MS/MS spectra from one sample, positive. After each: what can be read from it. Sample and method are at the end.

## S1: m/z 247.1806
81.070 6 C6H9+ loss of C9H14N2O
83.086 13 C6H11+ loss of C9H12N2O
91.054 5 C7H7+ loss of C8H16N2O
95.086 5 C7H11+ loss of C8H12N2O
119.086 6 C9H11+ loss of C6H12N2O
121.088 6
122.096 100 C8H12N+ loss of C7H11NO
126.092 16 C7H12NO+ loss of C8H11N
133.101 7 C10H13+ loss of C5H10N2O
135.081 8 C9H11O+ loss of C6H12N2
159.117 5 C12H15+ loss of C3H8N2O
187.112 6 C13H15O+ loss of C2H8N2
187.148 6 C14H19+ loss of CH4N2O
247.177 21
Call: Ion formula C15H23N2O+; adduct and structure open. Confidence 0.98. RT = 4.1 min

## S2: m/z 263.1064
81.070 5 C6H9+ loss of C12H6O2
95.086 5
119.049 5 C8H7O+ loss of C10H8O
121.101 5
135.044 7 C8H7O2+ loss of C10H8
139.075 3
149.097 3
159.116 4
217.101 7 C17H13+ loss of CH2O2
220.088 4
235.111 16 C17H15O+ loss of CO
245.096 48 C18H13O+ loss of H2O
248.083 11 C17H12O2+•
263.106 100 precursor
Call: Ion formula C18H15O2+; adduct and structure open. Confidence 0.99. RT = 4.3 min

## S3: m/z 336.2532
74.900 3
85.065 3 C5H9O+
115.913 3
119.085 3 C9H11+
120.082 3
126.091 4 C7H12NO+
131.085 3 C10H11+
245.816 3
274.216 7 C18H28NO+ loss of C2H6O2
277.815 3
292.227 13 C18H30NO2+ loss of C2H4O
325.149 5
327.200 3
336.253 100 precursor
Call: Ion formula C20H34NO3+; adduct and structure open. Confidence 0.97. RT = 3.9 min

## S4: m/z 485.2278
180.101 15 C10H14NO2+
220.097 5 C12H14NO3+
244.134 7 C15H18NO2+
294.148 29 C19H20NO2+ loss of C7H13NO5
295.157 23 C19H21NO2+•
296.160 6
313.306 4
317.184 7
350.199 7
363.208 13 C23H27N2O2+ loss of C3H6O5
423.227 100 C25H31N2O4+ loss of CH2O3
424.229 6
439.221 7 C25H31N2O5+ loss of CH2O2
467.218 8 C26H31N2O6+ loss of H2O
Call: The ion is best explained as C26H33N2O7+. RT = 2.7 min

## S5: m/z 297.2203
69.070 9 C5H9+
81.070 17 C6H9+
95.086 10 C7H11+
105.070 7 C8H9+ loss of C13H20O
121.101 7 C9H13+ loss of C12H16O
133.065 8 C9H9O+ loss of C12H20
133.101 29 C10H13+ loss of C11H16O
135.117 8 C10H15+ loss of C11H14O
145.101 16 C11H13+ loss of C10H16O
151.112 6 C10H15O+ loss of C11H14
159.117 9 C12H15+ loss of C9H14O
232.928 6
279.211 23 C21H27+ loss of H2O
297.221 100 precursor
Call: Best ion formula, uncertain: C21H29O+. Confidence 0.77. RT = 5.4 min

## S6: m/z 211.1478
93.070 2 C7H9+ loss of C9H10
97.065 4
105.070 4 C8H9+ loss of C8H10
119.086 8 C9H11+ loss of C7H8
143.086 2 C11H11+ loss of C5H8
155.085 9 C12H11+ loss of C4H8
168.080 5
169.101 31 C13H13+ loss of C3H6
177.085 12
182.109 2
183.117 14 C14H15+ loss of C2H4
196.124 20 C15H16+•
197.101 5
211.148 100 precursor
Call: Ion formula C16H19+; adduct and structure open. Confidence 1.00. RT = 5.8 min

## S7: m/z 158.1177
70.065 24 C4H8N+ loss of C4H8O2
71.049 23 C4H7O+ loss of C4H9NO
72.081 15 C4H10N+ loss of C4H6O2
86.060 48 C4H8NO+ loss of C4H8O
87.068 43
88.076 18 C4H10NO+ loss of C4H6O
97.008 9
98.096 100 C6H12N+ loss of C2H4O2
106.992 10
112.076 23 C6H10NO+ loss of C2H6O
122.096 7 C8H12N+ loss of 2 H2O
125.003 21
140.107 28 C8H14NO+ loss of H2O
158.117 61 precursor
Call: C8H16NO2+; most likely C8H15NO2 as [M+H]+. No structure assigned. Confidence 0.77. RT = 0.7 min

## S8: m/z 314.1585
55.055 7 C4H7+
57.089 4
83.086 31 C6H11+
84.081 7 C5H10N+
86.096 8 C5H12N+
126.091 100 C7H12NO+ loss of C8H12O5
156.138 8 C9H18NO+ loss of C6H6O5
182.167 5
236.126 17
250.145 7 C14H20NO3+ loss of CH2O2 + H2O
314.160 11 precursor
Call: Ion formula C15H24NO6+; adduct and structure open. Likely class: Carboxylic acids and derivatives. Confidence 0.97. RT = 3.3 min

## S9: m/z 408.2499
60.937 2
70.065 100 C4H8N+
81.070 5 C6H9+
86.887 3
106.104 3
168.138 45 C10H18NO+
196.133 53 C11H18NO2+
203.910 2
212.761 3
213.124 17 C10H17N2O3+ loss of C11H17NO2
296.724 3
Call: C21H34N3O5+; most likely C21H33N3O5 as [M+H]+. No structure assigned. Confidence 0.99. RT = 3.5 min.
Chance of each structure for C21H33N3O5 [M+H]+: CC(C)CCC(=O)N1CCCC1C(=O)N1CCCC1C(=O)N1CCCC1C(=O)O (in silico), p=0.20; not listed, p=0.80

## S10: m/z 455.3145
95.085 10 C7H11+
105.070 7 C8H9+
107.085 9 C8H11+
109.101 8 C8H13+
119.085 16 C9H11+
133.101 8 C10H13+
145.101 15 C11H13+
161.133 8 C12H17+
173.132 17 C13H17+
175.149 9 C13H19+
185.132 7 C14H17+
187.148 7 C14H19+
437.303 7 C29H41O3+ loss of H2O
455.313 100 precursor
Call: Level 3: related to the [M+H]+ ion of a known compound, CC1(C(=O)O)CCC2(C)CCC3(C)C(=C2C1)CC(=O)C1C2(C)CCC(=O)C(C)(C)C2CCC13C, with -CH2 (-14.0157 Da). (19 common, 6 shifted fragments) That gives C29H42O4 ([M+H]+). The formula is firmer than the structure. RT = 5.0 min

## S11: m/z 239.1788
81.070 2 C6H9+ loss of C12H14
93.070 3 C7H9+ loss of C11H14
97.065 3
109.101 3 C8H13+ loss of C10H10
145.101 4 C11H13+ loss of C7H10
157.101 11 C12H13+ loss of C6H10
171.117 12 C13H15+ loss of C5H8
183.117 11 C14H15+ loss of C4H8
197.133 11 C15H17+ loss of C3H6
239.180 100 precursor
Call: Ion formula C18H23+; adduct and structure open. Confidence 0.97. RT = 4.3 min

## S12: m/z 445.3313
95.085 41 C7H11+
97.065 100 C6H9O+
119.085 46 C9H11+
135.117 34 C10H15+
145.101 20 C11H13+
147.117 36 C11H15+
153.100 57
157.100 37 C12H13+
159.117 69 C12H15+
173.132 56 C13H17+
199.148 45 C15H19+
269.190 35 C19H25O+ loss of C9H20O3
369.276 51
427.321 86 C28H43O3+ loss of H2O
Call: C28H45O4+; most likely C28H44O4 as [M+H]+. No structure assigned. Confidence 0.72. RT = 4.9 min

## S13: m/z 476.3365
70.065 6 C4H8N+
81.070 11 C6H9+
109.065 5 C7H9O+
121.101 6 C9H13+
124.075 24 C7H10NO+
147.117 5 C11H15+
159.117 5 C12H15+
166.123 13 C10H16NO+
171.117 5 C13H15+
440.316 64 C28H42NO3+ loss of 2 H2O
441.307 6
458.326 73 C28H44NO4+ loss of H2O
459.332 5
476.337 100 precursor
Call: Ion formula C28H46NO5+; adduct and structure open. Confidence 0.98. RT = 5.0 min

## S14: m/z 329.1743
67.054 5 C5H7+
91.911 4
107.085 5 C8H11+
145.101 5 C11H13+ loss of C9H12O4
153.094 4
159.080 5 C11H11O+ loss of C9H14O3
161.060 5 C10H9O2+ loss of C10H16O2
163.111 4
201.091 100 C13H13O2+ loss of C7H12O2
202.095 4
213.091 6 C14H13O2+ loss of C6H12O2
227.107 14 C15H15O2+ loss of C5H10O2
283.169 5 C19H23O2+ loss of CH2O2
329.175 42 precursor
Call: Ion formula C20H25O4+; adduct and structure open. Confidence 1.00. RT = 4.0 min

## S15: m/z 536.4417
72.081 48 C4H10N+
115.938 7
156.170 8
158.122 7
175.883 6
294.029 7
391.446 7
398.451 7
448.342 85 C27H46NO4+ loss of C4H12N2
449.346 9
515.224 7
519.415 36 C31H55N2O4+ loss of NH3
536.442 100 precursor
Call: C31H58N3O4+; most likely C31H57N3O4 as [M+H]+. No structure assigned. Likely class: Steroids and steroid derivatives. Confidence 0.96. RT = 3.3 min.
Chance of each structure for C31H57N3O4 [M+H]+: CC(CCC(=O)NCCCNCCCCN)C1CCC2C3C(O)C(O)C4CC(O)CCC4(C)C3CCC12C (in silico), p=0.16; Spermidine-CA, CC(CCC(=O)NCCCNCCCCN)C1CCC2C3C(O)CC4CC(O)CCC4(C)C3CC(O)C12C (in silico), p=0.03; not listed, p=0.81

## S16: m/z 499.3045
95.085 48 C7H11+
119.086 64 C9H11+
121.101 100 C9H13+
133.101 60 C10H13+
145.101 50 C11H13+
147.117 45 C11H15+
157.101 49 C12H13+
159.117 95 C12H15+
161.132 59 C12H17+
173.132 87 C13H17+
187.148 72 C14H19+
191.143 72 C13H19O+
217.159 48 C15H21O+
481.294 49 C30H41O5+ loss of H2O
Call: Ion formula C30H43O6+; adduct and structure open. Likely class: Prenol lipids. Confidence 1.00. RT = 5.0 min

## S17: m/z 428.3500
81.070 5 C6H9+
95.086 6 C7H11+
107.085 7 C8H11+
109.101 6 C8H13+
112.075 4 C6H10NO+
121.101 12 C9H13+
135.080 4 C9H11O+
147.117 4 C11H15+
159.118 7 C12H15+
161.133 5 C12H17+
175.149 7 C13H19+
187.148 4 C14H19+
189.162 4
428.352 100 precursor
Call: Ion formula C28H46NO2+; adduct and structure open. Confidence 0.99. RT = 4.8 min

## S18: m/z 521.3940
84.081 100 C5H10N+
94.091 4
130.086 20 C6H12NO2+
147.113 22 C6H15N2O2+
148.004 22
229.157 5
265.043 4
386.232 5
395.256 5
422.340 6 C29H44NO+ loss of CH9NO4
484.251 5
485.375 54 C30H49N2O3+ loss of 2 H2O
503.385 27 C30H51N2O4+ loss of H2O
521.398 54 precursor
Call: Formula C30H52N2O5, ion [M+H]+. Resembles Lys-CDCA (CC(CCC(=O)NC(CCCCN)C(=O)O)C1CCC2C3C(O)CC4CC(O)CCC4(C)C3CCC12C) but not peak for peak; possibly an isomer. Ambiguous: CC(CCC(=O)NCCCCC(N)C(=O)O)C1CCC2C3CCC4CC(O)CCC4(C)C3CC(O)C12C fits too. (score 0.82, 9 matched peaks). RT = 4.6 min

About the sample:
Species: Mus musculus
MS platform: Q Exactive
Preparation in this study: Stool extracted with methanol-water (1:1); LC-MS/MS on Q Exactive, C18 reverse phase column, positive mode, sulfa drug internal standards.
Treatment: BBS (control)
Material: stool
Sleep: sleep deprivation
Strain: C57BL/6N
Extract: methanol-water (1:1)
Time: pre sleep deprivation
Latitude and longitude as deposited: 42.06 N, 87.67 W
Method: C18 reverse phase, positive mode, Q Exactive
Dataset: ONR Primary - Stool
Accession: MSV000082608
